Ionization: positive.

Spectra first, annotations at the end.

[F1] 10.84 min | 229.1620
{"peak_list": [[229.162, 100, "C13H25OS+ precursor"], [109.101, 13, "C8H13+"], [95.085, 11, "C7H11+"], [123.117, 10, "C9H15+"], [81.070, 8, "C6H9+"], [97.101, 8, "C7H13+"], [83.086, 5, "C6H11+"], [77.006, 4, "C2H5OS+"], [111.117, 3, "C8H15+"], [179.179, 3, "C13H23+ loss of H2OS"]]}
[F2] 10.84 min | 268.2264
{"peak_list": [[205.195, 100, "C15H25+ loss of CH5NO2"], [121.101, 94, "C9H13+"], [135.117, 87, "C10H15+"], [81.070, 72, "C6H9+"], [251.200, 63, "C16H27O2+ loss of NH3"], [139.112, 59, "C9H15O+"], [95.085, 58, "C7H11+"], [109.101, 57, "C8H13+"], [93.070, 56, "C7H9+"], [233.190, 54, "C16H25O+ loss of H2O + NH3"]]}
[F3] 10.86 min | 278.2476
{"peak_list": [[95.085, 100, "C7H11+"], [81.070, 98, "C6H9+"], [261.221, 82, "C18H29O+ loss of NH3"], [109.101, 60, "C8H13+"], [243.211, 53, "C18H27+ loss of H2O + NH3"], [219.174, 51, "C15H23O+ loss of C3H9N"], [121.101, 44, "C9H13+"], [123.117, 37, "C9H15+"], [278.247, 37, "C18H32NO+ precursor"], [107.086, 32, "C8H11+"]]}
[F4] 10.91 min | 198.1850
{"peak_list": [[198.185, 100, "C12H24NO+ precursor"], [163.148, 98, "C12H19+ loss of H2O + NH3"], [83.086, 78, "C6H11+"], [97.101, 58, "C7H13+"], [181.159, 52, "C12H21O+ loss of NH3"], [107.085, 33, "C8H11+ loss of C4H13NO"], [81.070, 29, "C6H9+"], [121.101, 28, "C9H13+ loss of C3H11NO"], [111.080, 25, "C7H11O+ loss of C5H13N"], [100.076, 25, "C5H10NO+ loss of C7H14"]]}
[F5] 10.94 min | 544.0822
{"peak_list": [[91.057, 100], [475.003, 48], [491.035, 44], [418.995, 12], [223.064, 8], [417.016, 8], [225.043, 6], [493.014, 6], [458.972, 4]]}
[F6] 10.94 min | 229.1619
{"peak_list": [[229.162, 100, "C13H25OS+ precursor"], [109.101, 12, "C8H13+"], [95.085, 12, "C7H11+"], [81.070, 9, "C6H9+"], [97.101, 9, "C7H13+"], [123.117, 7, "C9H15+"], [83.086, 6, "C6H11+"], [77.006, 5, "C2H5OS+"], [133.068, 4, "C6H13OS+ loss of C7H12"], [179.179, 3, "C13H23+ loss of H2OS"]]}
[F7] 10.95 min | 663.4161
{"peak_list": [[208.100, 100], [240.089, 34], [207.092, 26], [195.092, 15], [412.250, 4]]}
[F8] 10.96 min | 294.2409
{"peak_list": [[277.215, 100, "C18H29O2+ loss of NH3"], [121.101, 83, "C9H13+"], [95.085, 71, "C7H11+"], [93.070, 65, "C7H9+"], [135.117, 65, "C10H15+"], [81.070, 64, "C6H9+"], [107.086, 57, "C8H11+"], [187.148, 46], [133.101, 39, "C10H13+"], [109.101, 38, "C8H13+"]]}
[F9] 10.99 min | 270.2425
{"peak_list": [[95.086, 100, "C7H11+"], [97.101, 91, "C7H13+"], [81.070, 82, "C6H9+"], [109.101, 79, "C8H13+"], [83.086, 70, "C6H11+"], [217.195, 69, "C16H25+ loss of 2 H2O + NH3"], [270.243, 64, "C16H32NO2+ precursor"], [85.065, 54, "C5H9O+"], [123.117, 53, "C9H15+"], [111.117, 51, "C8H15+"]]}
[F10] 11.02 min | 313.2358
{"peak_list": [[295.226, 100, "C18H31O3+ loss of H2O"], [277.216, 84, "C18H29O2+ loss of 2 H2O"], [181.122, 27, "C11H17O2+"], [81.070, 23, "C6H9+"], [95.086, 18, "C7H11+"], [99.080, 13, "C6H11O+"], [93.070, 11, "C7H9+"], [135.117, 11, "C10H15+"], [121.101, 11, "C9H13+"], [107.086, 11, "C8H11+"]]}
[F11] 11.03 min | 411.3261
{"peak_list": [[247.206, 100, "C17H27O+"], [93.070, 89, "C7H9+"], [133.101, 79, "C10H13+"], [151.112, 76, "C10H15O+"], [233.190, 57, "C16H25O+"], [147.117, 46, "C11H15+"], [219.175, 26, "C15H23O+"], [411.323, 23, "C28H43O2+ precursor"], [145.101, 22, "C11H13+"], [205.159, 20, "C14H21O+"]]}
[F12] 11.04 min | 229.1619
{"peak_list": [[229.162, 100, "C13H25OS+ precursor"], [95.086, 12, "C7H11+"], [109.101, 11, "C8H13+"], [81.070, 9, "C6H9+"], [97.101, 9, "C7H13+"], [123.117, 7, "C9H15+"], [83.086, 6, "C6H11+"], [111.117, 4, "C8H15+"], [77.006, 3, "C2H5OS+"], [179.179, 3, "C13H23+ loss of H2OS"]]}
[F13] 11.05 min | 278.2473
{"peak_list": [[95.086, 100, "C7H11+"], [81.070, 95, "C6H9+"], [261.221, 70, "C18H29O+ loss of NH3"], [109.101, 58, "C8H13+"], [243.211, 52, "C18H27+ loss of H2O + NH3"], [121.101, 42, "C9H13+"], [278.248, 38, "C18H32NO+ precursor"], [107.086, 36, "C8H11+"], [93.070, 33, "C7H9+"], [135.117, 32, "C10H15+"]]}
[F14] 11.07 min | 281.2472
{"peak_list": [[95.086, 100, "C7H11+"], [83.086, 98, "C6H11+"], [97.101, 87, "C7H13+"], [81.070, 83, "C6H9+"], [109.101, 59, "C8H13+"], [245.226, 48, "C18H29+ loss of 2 H2O"], [133.101, 45, "C10H13+"], [147.117, 40, "C11H15+"], [111.117, 38, "C8H15+"], [107.086, 38, "C8H11+"]]}
[F15] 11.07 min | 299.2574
{"peak_list": [[95.086, 100, "C7H11+"], [81.070, 96, "C6H9+"], [97.101, 85, "C7H13+"], [83.086, 77, "C6H11+"], [109.101, 65, "C8H13+"], [245.226, 57, "C18H29+ loss of 3 H2O"], [111.117, 40, "C8H15+"], [123.117, 39, "C9H15+"], [133.101, 39, "C10H13+"], [155.143, 38, "C10H19O+"]]}
[F16] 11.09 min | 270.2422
{"peak_list": [[113.096, 100, "C7H13O+"], [85.101, 73, "C6H13+"], [95.086, 51, "C7H11+"], [217.195, 49, "C16H25+ loss of 2 H2O + NH3"], [97.101, 44, "C7H13+"], [270.243, 40, "C16H32NO2+ precursor"], [81.070, 35, "C6H9+"], [83.086, 32, "C6H11+"], [109.101, 31, "C8H13+"], [235.206, 27, "C16H27O+ loss of H2O + NH3"]]}
[F17] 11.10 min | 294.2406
{"peak_list": [[89.060, 100], [277.215, 89, "C18H29O2+ loss of NH3"], [109.101, 84, "C8H13+"], [151.097, 84], [107.086, 68, "C8H11+"], [81.070, 67, "C6H9+"], [121.101, 61, "C9H13+"], [93.070, 59, "C7H9+"], [135.117, 54, "C10H15+"], [95.086, 52, "C7H11+"]]}
[F18] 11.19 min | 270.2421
{"peak_list": [[127.112, 100, "C8H15O+"], [109.101, 61, "C8H13+"], [217.195, 54, "C16H25+ loss of 2 H2O + NH3"], [95.086, 49, "C7H11+"], [235.206, 41, "C16H27O+ loss of H2O + NH3"], [270.243, 39, "C16H32NO2+ precursor"], [81.070, 35, "C6H9+"], [97.101, 31, "C7H13+"], [83.086, 27, "C6H11+"], [253.216, 24, "C16H29O2+ loss of NH3"]]}
[F19] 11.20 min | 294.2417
{"peak_list": [[179.143, 100, "C12H19O+"], [277.216, 72, "C18H29O2+ loss of NH3"], [99.080, 64, "C6H11O+"], [135.117, 50, "C10H15+"], [93.070, 48, "C7H9+"], [81.070, 47, "C6H9+"], [161.133, 46, "C12H17+"], [95.086, 46, "C7H11+"], [121.101, 43, "C9H13+"], [196.170, 39, "C12H22NO+ loss of C6H10O"]]}
[F20] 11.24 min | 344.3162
{"peak_list": [[95.086, 100, "C7H11+"], [97.101, 98, "C7H13+"], [83.086, 96, "C6H11+"], [81.070, 83, "C6H9+"], [291.267, 80, "C20H35O+ loss of 2 H2O + NH3"], [109.101, 64, "C8H13+"], [111.117, 56, "C8H15+"], [146.060, 51], [273.257, 47, "C20H33+ loss of H9NO3"], [308.294, 45, "C20H38NO+ loss of 2 H2O"]]}

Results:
F1 (229.1620): Ion C13H25OS+, likely [M+H]+ of C13H24OS; structure open.
F2 (268.2264): Composition C16H30NO2+; not identified further.
F3 (278.2476): Composition C18H32NO+; not identified further.
F4 (198.1850): Level 3: related to the [M+H-H2O]+ ion of 3-hydroxylauric acid, CCCCCCCCCC(O)CC(=O)O, with +HN -O (-0.9840 Da). (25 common, 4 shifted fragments) Ion formula C12H24NO+. Probably O replaced by NH (such as acid to amide); the site is not known.
F5 (544.0822): Not annotated.
F6 (229.1619): Ion C13H25OS+, likely [M+H]+ of C13H24OS; structure open.
F7 (663.4161): Unknown.
F8 (294.2409): Composition C18H32NO2+; not identified further.
F9 (270.2425): Composition C16H32NO2+; not identified further.
F10 (313.2358): Ion C18H33O4+, likely [M+H]+ of C18H32O4; structure open. Estimated probability 0.77.
F11 (411.3261): Ion C28H43O2+, likely [M+H]+ of C28H42O2; structure open. Estimated probability 0.94.
F12 (229.1619): Ion C13H25OS+, likely [M+H]+ of C13H24OS; structure open.
F13 (278.2473): Composition C18H32NO+; not identified further.
F14 (281.2472): Composition C18H33O2+; not identified further.
F15 (299.2574): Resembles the [M+H]+ spectrum of FA 18:2 (m/z 281.2475); the precursor differs by +H2O. (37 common, 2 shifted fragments) That gives C18H35O3+. Probably water added: a hydrated form, or a less dehydrated ion of the same compound; the site is not known. Treat the relationship as a lead only.
F16 (270.2422): Composition C16H32NO2+; not identified further.
F17 (294.2406): Composition C18H32NO2+; not identified further. Estimated probability 0.91.
F18 (270.2421): Composition C16H32NO2+; not identified further. Estimated probability 0.99.
F19 (294.2417): Composition C18H32NO2+; not identified further. Estimated probability 0.99.
F20 (344.3162): Composition C20H42NO3+; not identified further.
